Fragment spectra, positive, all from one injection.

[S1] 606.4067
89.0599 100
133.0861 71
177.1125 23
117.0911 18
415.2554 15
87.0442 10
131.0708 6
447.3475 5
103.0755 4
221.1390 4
Likely formula C27H56O13 ([M+NH4]+, ion C27H60NO13+). (p = 0.97). It comes off at 333 s.
Fragment ions: 87.0442 = C4H7O2+ | 89.0599 = C4H9O2+ | 103.0755 = C5H11O2+ | 117.0911 = C6H13O2+ | 131.0708 = C6H11O3+ | 133.0861 = C6H13O3+ | 177.1125 = C8H17O4+ | 221.1390 = C10H21O5+ | 415.2554 = C18H39O10+

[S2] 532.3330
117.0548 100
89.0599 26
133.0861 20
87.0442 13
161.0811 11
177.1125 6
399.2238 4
Likely formula C23H46O12 ([M+NH4]+, ion C23H50NO12+). (p = 0.98). It comes off at 335 s.
Chance of each structure for C23H46O12 [M+NH4]+: CCOCCOCCOCCOCCOCCOCCOCCOCCOCCOCC(=O)OC: 30% | CCOC(=O)CCOCCOCCOCCOCCOCCOCCOCCOCCOCCO: 8% | other: 62%
Fragment ions: 87.0442 = C4H7O2+ | 89.0599 = C4H9O2+ | 117.0548 = C5H9O3+ | 133.0861 = C6H13O3+ | 161.0811 = C7H13O4+ | 177.1125 = C8H17O4+ | 399.2238 = C17H35O10+

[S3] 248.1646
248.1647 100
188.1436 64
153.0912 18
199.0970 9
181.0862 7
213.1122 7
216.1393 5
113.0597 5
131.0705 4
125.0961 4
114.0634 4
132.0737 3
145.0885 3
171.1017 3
Composition C15H22NO2+; not identified further. (p = 0.99). It comes off at 336 s.
Fragment ions: 113.0597 = C6H9O2+ | 125.0961 = C8H13O+ | 153.0912 = C9H13O2+ loss of C6H9N | 188.1436 = C13H18N+ loss of C2H4O2 | 216.1393 = C14H18NO+ loss of CH4O | 248.1647 = precursor

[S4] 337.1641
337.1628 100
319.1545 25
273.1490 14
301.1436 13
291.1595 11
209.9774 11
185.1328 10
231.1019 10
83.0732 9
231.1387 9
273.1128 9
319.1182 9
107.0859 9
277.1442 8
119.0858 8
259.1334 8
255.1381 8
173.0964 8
No annotation. It comes off at 338 s.

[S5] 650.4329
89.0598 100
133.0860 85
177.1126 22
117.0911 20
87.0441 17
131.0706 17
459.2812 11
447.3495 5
Likely formula C29H60O14 ([M+NH4]+, ion C29H64NO14+). (p = 0.91). It comes off at 339 s.
Fragment ions: 87.0441 = C4H7O2+ | 89.0598 = C4H9O2+ | 117.0911 = C6H13O2+ | 131.0706 = C6H11O3+ | 133.0860 = C6H13O3+ | 177.1126 = C8H17O4+ | 459.2812 = C20H43O11+

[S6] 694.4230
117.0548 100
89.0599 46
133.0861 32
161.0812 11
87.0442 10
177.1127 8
Likely formula C30H60O16 ([M+NH4]+, ion C30H64NO16+). (p = 0.94). It comes off at 341 s.
Chance of each structure: COCCOCCOCCOCCOCCOCCOCCOCCOCCOCCOCCOCCOCCOCC(=O)OC as [M+NH4]+: 16% | COC(=O)CCOCCOCCOCCOCCOCCOCCOCCOCCOCCOCCOCCOCCOCCO as [M+NH4]+ (in silico): 9% | NOCCOCCOCCOCCOCCOCCOCCOCCOCCOCCOCCOCCOCCOCCOCCO as [M+H]+: 3% | other: 72%
Fragment ions: 87.0442 = C4H7O2+ | 89.0599 = C4H9O2+ | 117.0548 = C5H9O3+ | 133.0861 = C6H13O3+ | 161.0812 = C7H13O4+ | 177.1127 = C8H17O4+

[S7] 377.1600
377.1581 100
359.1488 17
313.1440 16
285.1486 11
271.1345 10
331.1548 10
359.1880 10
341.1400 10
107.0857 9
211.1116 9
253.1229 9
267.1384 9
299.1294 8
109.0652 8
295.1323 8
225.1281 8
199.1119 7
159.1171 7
Composition C20H25O7+; not identified further. (p = 1.00). It comes off at 345 s.
Fragment ions: 107.0857 = C8H11+ | 109.0652 = C7H9O+ | 159.1171 = C12H15+ | 199.1119 = C14H15O+ | 211.1116 = C15H15O+ | 225.1281 = C16H17O+ | 253.1229 = C17H17O2+ | 267.1384 = C18H19O2+ | 285.1486 = C18H21O3+ loss of C2H4O4 | 295.1323 = C19H19O3+ loss of CH6O4 | 299.1294 = C18H19O4+ loss of C2H6O3 | 313.1440 = C19H21O4+ loss of CH2O2 + H2O | 331.1548 = C19H23O5+ loss of CH2O2 | 341.1400 = C20H21O5+ loss of 2 H2O | 359.1488 = C20H23O6+ loss of H2O | 377.1581 = precursor

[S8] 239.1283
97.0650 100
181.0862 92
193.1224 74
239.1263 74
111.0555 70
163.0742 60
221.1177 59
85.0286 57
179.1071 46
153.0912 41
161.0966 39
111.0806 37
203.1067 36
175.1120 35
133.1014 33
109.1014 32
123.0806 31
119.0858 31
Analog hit: artemisinin | CC1CCC2C(C)C(=O)OC3OC4(C)CCC1C32OO4 | [M+H-H2O]+ | delta -26.0157 | -C2H2. That gives C13H19O4+. The scaffold is a hypothesis. It comes off at 346 s.
Fragment ions: 97.0650 = C6H9O+ | 119.0858 = C9H11+ | 123.0806 = C8H11O+ | 133.1014 = C10H13+ | 153.0912 = C9H13O2+ loss of C4H6O2 | 161.0966 = C11H13O+ loss of C2H6O3 | 175.1120 = C12H15O+ loss of CH2O2 + H2O | 179.1071 = C11H15O2+ loss of C2H4O2 | 181.0862 = C10H13O3+ loss of C3H6O | 193.1224 = C12H17O2+ loss of CH2O2 | 203.1067 = C13H15O2+ loss of 2 H2O | 221.1177 = C13H17O3+ loss of H2O | 239.1263 = precursor

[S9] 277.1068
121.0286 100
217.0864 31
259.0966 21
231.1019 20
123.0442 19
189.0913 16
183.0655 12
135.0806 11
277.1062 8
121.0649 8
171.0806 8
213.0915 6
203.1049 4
Composition C15H17O5+; not identified further. (p = 1.00). It comes off at 346 s.
Fragment ions: 121.0286 = C7H5O2+ | 121.0649 = C8H9O+ | 123.0442 = C7H7O2+ | 135.0806 = C9H11O+ | 171.0806 = C12H11O+ | 183.0655 = C9H11O4+ loss of C6H6O | 189.0913 = C12H13O2+ loss of C3H4O3 | 213.0915 = C14H13O2+ loss of CH2O2 + H2O | 217.0864 = C13H13O3+ loss of C2H4O2 | 231.1019 = C14H15O3+ loss of CH2O2 | 259.0966 = C15H15O4+ loss of H2O | 277.1062 = precursor

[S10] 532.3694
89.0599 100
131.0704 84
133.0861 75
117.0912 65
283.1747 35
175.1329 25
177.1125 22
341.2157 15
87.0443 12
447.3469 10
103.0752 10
Likely formula C24H50O11 ([M+NH4]+, ion C24H54NO11+). (p = 0.99). It comes off at 347 s.
Chance of each structure for C24H50O11 [M+NH4]+: CC(CO)OCC(C)OCC(C)OCC(C)OCCOCCOCCOCCOCCOCCO (in silico): 16% | other: 84%
Fragment ions: 87.0443 = C4H7O2+ | 89.0599 = C4H9O2+ | 103.0752 = C5H11O2+ | 117.0912 = C6H13O2+ | 131.0704 = C6H11O3+ | 133.0861 = C6H13O3+ | 175.1329 = C9H19O3+ | 177.1125 = C8H17O4+ | 283.1747 = C12H27O7+

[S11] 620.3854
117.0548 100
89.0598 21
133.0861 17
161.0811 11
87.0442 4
Likely formula C27H54O14 ([M+NH4]+, ion C27H58NO14+). (p = 0.99). It comes off at 353 s.
Chance of each structure for C27H54O14 [M+NH4]+: CCOCCOCCOCCOCCOCCOCCOCCOCCOCCOCCOCCOCC(=O)OC: 42% | other: 58%
Fragment ions: 87.0442 = C4H7O2+ | 89.0598 = C4H9O2+ | 117.0548 = C5H9O3+ | 133.0861 = C6H13O3+ | 161.0811 = C7H13O4+

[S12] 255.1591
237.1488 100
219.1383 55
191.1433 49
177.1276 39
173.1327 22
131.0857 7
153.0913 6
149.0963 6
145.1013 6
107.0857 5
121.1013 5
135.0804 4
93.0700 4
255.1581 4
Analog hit: 3-Butylidene-6,7-dihydroxy-4,5,6,7-tetrahydro-2-benzofuran-1(3H)-one | CCC=Cc1oc(O)c2c1CCC(O)C2O | [M+H]+ | delta +30.0470 | +C2H6. Formula C14H22O4, [M+H]+. Treat the relationship as a lead only. It comes off at 355 s.
Fragment ions: 93.0700 = C7H9+ | 107.0857 = C8H11+ | 121.1013 = C9H13+ | 131.0857 = C10H11+ | 145.1013 = C11H13+ | 149.0963 = C10H13O+ | 153.0913 = C9H13O2+ | 173.1327 = C13H17+ loss of CH6O4 | 177.1276 = C12H17O+ loss of C2H6O3 | 191.1433 = C13H19O+ loss of CH2O2 + H2O | 219.1383 = C14H19O2+ loss of 2 H2O | 237.1488 = C14H21O3+ loss of H2O | 255.1581 = precursor

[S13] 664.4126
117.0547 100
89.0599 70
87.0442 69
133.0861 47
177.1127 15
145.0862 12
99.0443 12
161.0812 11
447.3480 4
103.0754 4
Likely formula C29H58O15 ([M+NH4]+, ion C29H62NO15+). (p = 0.95). It comes off at 356 s.
Chance of each structure for C29H58O15 [M+NH4]+: CCOCCOCCOCCOCCOCCOCCOCCOCCOCCOCCOCCOCCOCC(=O)OC: 17% | CCOC(=O)CCOCCOCCOCCOCCOCCOCCOCCOCCOCCOCCOCCOCCO: 5% | other: 78%
Fragment ions: 87.0442 = C4H7O2+ | 89.0599 = C4H9O2+ | 99.0443 = C5H7O2+ | 103.0754 = C5H11O2+ | 117.0547 = C5H9O3+ | 133.0861 = C6H13O3+ | 145.0862 = C7H13O3+ | 161.0812 = C7H13O4+ | 177.1127 = C8H17O4+

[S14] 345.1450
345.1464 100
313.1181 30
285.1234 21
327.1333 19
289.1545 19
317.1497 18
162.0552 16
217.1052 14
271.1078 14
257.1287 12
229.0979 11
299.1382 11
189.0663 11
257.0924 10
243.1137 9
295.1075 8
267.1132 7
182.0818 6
Likely formula C18H20N2O5 ([M+H]+, ion C18H21N2O5+). (p = 0.83). It comes off at 357 s.
Fragment ions: 162.0552 = C9H8NO2+ | 182.0818 = C9H12NO3+ | 189.0663 = C10H9N2O2+ | 229.0979 = C13H13N2O2+ | 243.1137 = C14H15N2O2+ | 257.0924 = C14H13N2O3+ loss of C4H8O2 | 257.1287 = C15H17N2O2+ loss of C3H4O3 | 267.1132 = C16H15N2O2+ loss of C2H6O3 | 271.1078 = C15H15N2O3+ loss of C3H6O2 | 285.1234 = C16H17N2O3+ loss of C2H4O2 | 289.1545 = C16H21N2O3+ loss of C2O2 | 295.1075 = C17H15N2O3+ loss of CH6O2 | 299.1382 = C17H19N2O3+ loss of CH2O2 | 313.1181 = C17H17N2O4+ loss of CH4O | 317.1497 = C17H21N2O4+ loss of CO | 327.1333 = C18H19N2O4+ loss of H2O | 345.1464 = precursor

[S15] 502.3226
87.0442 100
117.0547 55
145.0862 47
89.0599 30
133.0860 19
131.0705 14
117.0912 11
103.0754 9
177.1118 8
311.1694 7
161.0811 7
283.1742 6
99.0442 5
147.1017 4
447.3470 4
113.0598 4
Likely formula C22H44O11 ([M+NH4]+, ion C22H48NO11+). (p = 0.95). It comes off at 358 s.
Chance of each structure for C22H44O11 [M+NH4]+: COC(=O)COCCOCCOCCOCCOCCOCCOCCOCCOC(C)C: 23% | CCOCCOCCOCCOCCOCCOCCOCCOCCOCCC(=O)OC: 18% | CCOC(=O)CCOCCOCCOCCOCCOCCOCCOCCOCCOC: 9% | other: 50%
Fragment ions: 87.0442 = C4H7O2+ | 89.0599 = C4H9O2+ | 99.0442 = C5H7O2+ | 103.0754 = C5H11O2+ | 113.0598 = C6H9O2+ | 117.0547 = C5H9O3+ | 117.0912 = C6H13O2+ | 131.0705 = C6H11O3+ | 133.0860 = C6H13O3+ | 145.0862 = C7H13O3+ | 147.1017 = C7H15O3+ | 161.0811 = C7H13O4+ | 177.1118 = C8H17O4+ | 311.1694 = C13H27O8+

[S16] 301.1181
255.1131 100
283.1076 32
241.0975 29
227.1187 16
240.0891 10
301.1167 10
Composition C16H17N2O4+; not identified further. (p = 1.00). It comes off at 359 s.
Fragment ions: 227.1187 = C14H15N2O+ loss of C2H2O3 | 240.0891 = C14H12N2O2+• | 241.0975 = C14H13N2O2+ loss of C2H4O2 | 255.1131 = C15H15N2O2+ loss of CH2O2 | 283.1076 = C16H15N2O3+ loss of H2O | 301.1167 = precursor

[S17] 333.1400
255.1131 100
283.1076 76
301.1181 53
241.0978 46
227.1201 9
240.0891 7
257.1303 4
No confident match or formula. It comes off at 359 s.

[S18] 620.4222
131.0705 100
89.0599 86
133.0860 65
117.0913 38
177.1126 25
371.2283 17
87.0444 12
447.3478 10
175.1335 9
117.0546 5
Likely formula C28H58O13 ([M+NH4]+, ion C28H62NO13+). Likely class: Organooxygen compounds. (p = 0.99). It comes off at 361 s.
Chance of each structure for C28H58O13 [M+NH4]+: CC(CO)OCC(C)OCC(C)OCC(C)OCCOCCOCCOCCOCCOCCOCCOCCO (in silico): 10% | other: 90%
Fragment ions: 87.0444 = C4H7O2+ | 89.0599 = C4H9O2+ | 117.0546 = C5H9O3+ | 117.0913 = C6H13O2+ | 131.0705 = C6H11O3+ | 133.0860 = C6H13O3+ | 175.1335 = C9H19O3+ | 177.1126 = C8H17O4+ | 371.2283 = C16H35O9+

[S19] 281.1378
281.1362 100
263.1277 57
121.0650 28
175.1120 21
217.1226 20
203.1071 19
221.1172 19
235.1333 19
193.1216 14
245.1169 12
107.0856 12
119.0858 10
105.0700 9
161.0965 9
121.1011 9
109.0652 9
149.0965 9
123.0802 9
No confident match or formula. It comes off at 363 s.

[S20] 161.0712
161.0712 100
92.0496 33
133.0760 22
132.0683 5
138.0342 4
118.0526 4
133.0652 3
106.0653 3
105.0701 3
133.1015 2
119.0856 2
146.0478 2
Likely formula C9H8N2O ([M+H]+, ion C9H9N2O+). (p = 0.95). It comes off at 364 s.
Fragment ions: 92.0496 = C6H6N+ loss of C3H3NO | 105.0701 = C8H9+ loss of CN2O | 106.0653 = C7H8N+ loss of C2HNO | 118.0526 = C7H6N2+• | 132.0683 = C8H8N2+• | 133.0760 = C8H9N2+ loss of CO | 161.0712 = precursor

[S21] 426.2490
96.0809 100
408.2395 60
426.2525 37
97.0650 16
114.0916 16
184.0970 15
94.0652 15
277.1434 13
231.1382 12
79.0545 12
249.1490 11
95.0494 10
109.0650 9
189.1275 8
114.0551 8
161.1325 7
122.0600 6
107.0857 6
Composition C22H36NO7+; not identified further. (p = 0.93). It comes off at 366 s.
Fragment ions: 79.0545 = C6H7+ | 94.0652 = C6H8N+ | 95.0494 = C6H7O+ | 96.0809 = C6H10N+ | 97.0650 = C6H9O+ | 107.0857 = C8H11+ | 109.0650 = C7H9O+ | 114.0551 = C5H8NO2+ | 114.0916 = C6H12NO+ | 122.0600 = C7H8NO+ | 161.1325 = C12H17+ | 184.0970 = C9H14NO3+ | 189.1275 = C13H17O+ | 231.1382 = C15H19O2+ | 249.1490 = C15H21O3+ | 277.1434 = C16H21O4+ | 408.2395 = C22H34NO6+ loss of H2O | 426.2525 = precursor

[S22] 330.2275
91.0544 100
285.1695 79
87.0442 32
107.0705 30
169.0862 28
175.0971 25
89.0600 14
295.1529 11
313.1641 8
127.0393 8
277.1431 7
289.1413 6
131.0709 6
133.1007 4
Composition C17H32NO5+; not identified further. (p = 0.96). It comes off at 369 s.
Fragment ions: 87.0442 = C4H7O2+ | 91.0544 = C7H7+ | 107.0705 = C4H11O3+ | 127.0393 = C6H7O3+ | 131.0709 = C6H11O3+ | 133.1007 = C10H13+ | 169.0862 = C9H13O3+ | 175.0971 = C8H15O4+ | 285.1695 = C15H25O5+ loss of C2H7N

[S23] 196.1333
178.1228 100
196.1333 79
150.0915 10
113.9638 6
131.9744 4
Composition C11H18NO2+; not identified further. (p = 1.00). It comes off at 371 s.
Fragment ions: 150.0915 = C9H12NO+ loss of C2H6O | 178.1228 = C11H16NO+ loss of H2O | 196.1333 = precursor

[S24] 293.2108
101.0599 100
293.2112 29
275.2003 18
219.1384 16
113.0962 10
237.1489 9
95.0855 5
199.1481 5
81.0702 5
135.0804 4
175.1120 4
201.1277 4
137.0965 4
Composition C18H29O3+; not identified further. (p = 0.96). It comes off at 373 s.
Fragment ions: 81.0702 = C6H9+ | 95.0855 = C7H11+ | 101.0599 = C5H9O2+ | 113.0962 = C7H13O+ | 135.0804 = C9H11O+ | 137.0965 = C9H13O+ | 175.1120 = C12H15O+ | 199.1481 = C15H19+ loss of C3H10O3 | 219.1384 = C14H19O2+ loss of C4H10O | 237.1489 = C14H21O3+ loss of C4H8 | 275.2003 = C18H27O2+ loss of H2O | 293.2112 = precursor

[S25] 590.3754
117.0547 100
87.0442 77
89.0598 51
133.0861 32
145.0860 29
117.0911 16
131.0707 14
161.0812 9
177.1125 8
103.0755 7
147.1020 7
Likely formula C26H52O13 ([M+NH4]+, ion C26H56NO13+). (p = 0.99). It comes off at 374 s.
Chance of each structure for C26H52O13 [M+NH4]+: COC(=O)COCCOCCOCCOCCOCCOCCOCCOCCOCCOCCOC(C)C: 8% | CCOCCOCCOCCOCCOCCOCCOCCOCCOCCOCCOCCC(=O)OC: 3% | other: 89%
Fragment ions: 87.0442 = C4H7O2+ | 89.0598 = C4H9O2+ | 103.0755 = C5H11O2+ | 117.0547 = C5H9O3+ | 117.0911 = C6H13O2+ | 131.0707 = C6H11O3+ | 133.0861 = C6H13O3+ | 145.0860 = C7H13O3+ | 147.1020 = C7H15O3+ | 161.0812 = C7H13O4+ | 177.1125 = C8H17O4+

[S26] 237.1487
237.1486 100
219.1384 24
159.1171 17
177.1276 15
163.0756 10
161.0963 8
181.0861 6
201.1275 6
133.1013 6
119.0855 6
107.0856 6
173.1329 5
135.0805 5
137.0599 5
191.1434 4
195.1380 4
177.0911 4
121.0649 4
Level 3: related to the [M+H]+ ion of parthenolide, C=C1C(=O)OC2C1CCC(C)=CCCC1(C)OC21, with -C (-12.0000 Da). So [M+H]+ of C14H20O3. Treat the relationship as a lead only. It comes off at 374 s.
Fragment ions: 107.0856 = C8H11+ | 119.0855 = C9H11+ | 121.0649 = C8H9O+ | 133.1013 = C10H13+ | 135.0805 = C9H11O+ | 137.0599 = C8H9O2+ | 159.1171 = C12H15+ loss of C2H6O3 | 161.0963 = C11H13O+ loss of C3H8O2 | 163.0756 = C10H11O2+ loss of C4H10O | 173.1329 = C13H17+ loss of CH2O2 + H2O | 177.0911 = C11H13O2+ loss of C3H8O | 177.1276 = C12H17O+ loss of C2H4O2 | 191.1434 = C13H19O+ loss of CH2O2 | 201.1275 = C14H17O+ loss of 2 H2O | 219.1384 = C14H19O2+ loss of H2O | 237.1486 = precursor

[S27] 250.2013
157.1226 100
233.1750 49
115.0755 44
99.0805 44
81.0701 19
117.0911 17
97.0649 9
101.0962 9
Likely formula C12H24O4 ([M+NH4]+, ion C12H28NO4+). (p = 0.97). It comes off at 377 s.
Fragment ions: 81.0701 = C6H9+ | 97.0649 = C6H9O+ | 99.0805 = C6H11O+ | 101.0962 = C6H13O+ | 115.0755 = C6H11O2+ | 117.0911 = C6H13O2+ | 157.1226 = C9H17O2+ loss of C3H11NO2 | 233.1750 = C12H25O4+ loss of NH3

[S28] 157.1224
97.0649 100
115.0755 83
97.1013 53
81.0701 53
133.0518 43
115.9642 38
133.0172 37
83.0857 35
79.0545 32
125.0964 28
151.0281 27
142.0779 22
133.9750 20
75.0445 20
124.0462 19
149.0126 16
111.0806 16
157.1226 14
Likely formula C9H16O2 ([M+H]+, ion C9H17O2+). (p = 0.97). It comes off at 378 s.
Fragment ions: 75.0445 = C3H7O2+ loss of C6H10 | 79.0545 = C6H7+ loss of C3H10O2 | 81.0701 = C6H9+ loss of C3H8O2 | 83.0857 = C6H11+ loss of C3H6O2 | 97.0649 = C6H9O+ loss of C3H8O | 97.1013 = C7H13+ loss of C2H4O2 | 111.0806 = C7H11O+ loss of C2H6O | 115.0755 = C6H11O2+ loss of C3H6 | 125.0964 = C8H13O+ loss of CH4O | 157.1226 = precursor

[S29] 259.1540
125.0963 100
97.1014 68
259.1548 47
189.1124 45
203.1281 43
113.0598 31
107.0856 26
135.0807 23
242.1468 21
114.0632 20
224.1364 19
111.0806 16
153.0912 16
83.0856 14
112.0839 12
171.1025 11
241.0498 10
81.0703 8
Composition C13H23O5+; not identified further. (p = 1.00). It comes off at 385 s.
Fragment ions: 81.0703 = C6H9+ | 83.0856 = C6H11+ | 97.1014 = C7H13+ | 107.0856 = C8H11+ | 111.0806 = C7H11O+ | 113.0598 = C6H9O2+ | 125.0963 = C8H13O+ | 135.0807 = C9H11O+ | 153.0912 = C9H13O2+ | 171.1025 = C9H15O3+ loss of C4H8O2 | 189.1124 = C9H17O4+ loss of C4H6O | 203.1281 = C10H19O4+ loss of C3H4O | 259.1548 = precursor

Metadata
Source: Pseudo-nitzschia delicatissima
Acquired on: Q-Exactive
Material: culture dissolved organic matter
Extract: filtered (DOM)
Project: Pseudonitzschia Metabolomes
